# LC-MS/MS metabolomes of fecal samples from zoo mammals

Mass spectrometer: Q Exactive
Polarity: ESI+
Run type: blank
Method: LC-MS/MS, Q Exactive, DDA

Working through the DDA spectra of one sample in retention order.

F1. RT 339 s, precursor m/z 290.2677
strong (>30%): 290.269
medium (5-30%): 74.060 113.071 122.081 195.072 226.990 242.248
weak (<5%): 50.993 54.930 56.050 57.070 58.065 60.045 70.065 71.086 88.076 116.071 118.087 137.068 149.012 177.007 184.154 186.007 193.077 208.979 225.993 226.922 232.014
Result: The ion is C16H36NO3+. Confidence 0.92.
Peak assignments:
  290.269 = precursor
  242.248 = C15H32NO+ (CH4O2 lost)
  122.081 = C4H12NO3+ (C12H24 lost)
  118.087 = C5H12NO2+ (C11H24O lost)
  116.071 = C5H10NO2+ (C11H26O lost)
  88.076 = C4H10NO+
  74.060 = C3H8NO+
  71.086 = C5H11+
  70.065 = C4H8N+
  60.045 = C2H6NO+
  58.065 = C3H8N+
  57.070 = C4H9+
  56.050 = C3H6N+

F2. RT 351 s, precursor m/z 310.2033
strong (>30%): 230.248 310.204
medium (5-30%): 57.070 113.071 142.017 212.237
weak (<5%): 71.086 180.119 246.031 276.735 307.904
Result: C14H32NO4S+; most likely C14H31NO4S as [M+H]+. No structure assigned. Likely class: Organic sulfuric acids and derivatives. Confidence 0.93.
Peak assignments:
  310.204 = precursor
  230.248 = C14H32NO+ (SO3 lost)
  212.237 = C14H30N+ (H2O4S lost)
  142.017 = C2H8NO4S+ (C12H24 lost)
  57.070 = C4H9+

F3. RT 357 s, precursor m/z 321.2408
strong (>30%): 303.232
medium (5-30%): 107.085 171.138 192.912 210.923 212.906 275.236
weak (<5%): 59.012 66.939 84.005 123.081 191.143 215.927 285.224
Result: C20H33O3+; most likely C20H32O3 as [M+H]+. No structure assigned. Confidence 0.93.
Peak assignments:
  303.232 = C20H31O2+ (H2O lost)
  275.236 = C19H31O+ (CH2O2 lost)
  191.143 = C13H19O+ (C7H14O2 lost)
  171.138 = C10H19O2+ (C10H14O lost)
  123.081 = C8H11O+ (C12H22O2 lost)
  107.085 = C8H11+
Structure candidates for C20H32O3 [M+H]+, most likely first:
  0.16 6-Oxocativic acid, CC1=CC(=O)C2C(C)(C)CCCC2(C)C1CCC(C)CC(=O)O
  0.08 12,15-Epoxy-13,14-dimethyloctadeca-12,14,16-trienoic acid, CC=Cc1oc(CCCCCCCCCCC(=O)O)c(C)c1C
  0.76 none of these

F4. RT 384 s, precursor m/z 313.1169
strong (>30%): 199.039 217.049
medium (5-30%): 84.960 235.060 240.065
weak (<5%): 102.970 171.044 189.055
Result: Level 4: C17H16N2O4 | [M+H]+.
Peak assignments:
  240.065 = C14H10NO3+ (C3H7NO lost)
  217.049 = C12H9O4+ (C5H8N2 lost)
  199.039 = C12H7O3+ (C5H10N2O lost)

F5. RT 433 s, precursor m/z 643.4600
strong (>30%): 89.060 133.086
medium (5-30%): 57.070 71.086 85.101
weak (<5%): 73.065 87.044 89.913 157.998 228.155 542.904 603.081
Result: The ion is C32H67O12+. Confidence 0.98.
Peak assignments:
  133.086 = C6H13O3+
  89.060 = C4H9O2+
  87.044 = C4H7O2+
  85.101 = C6H13+
  71.086 = C5H11+
  57.070 = C4H9+
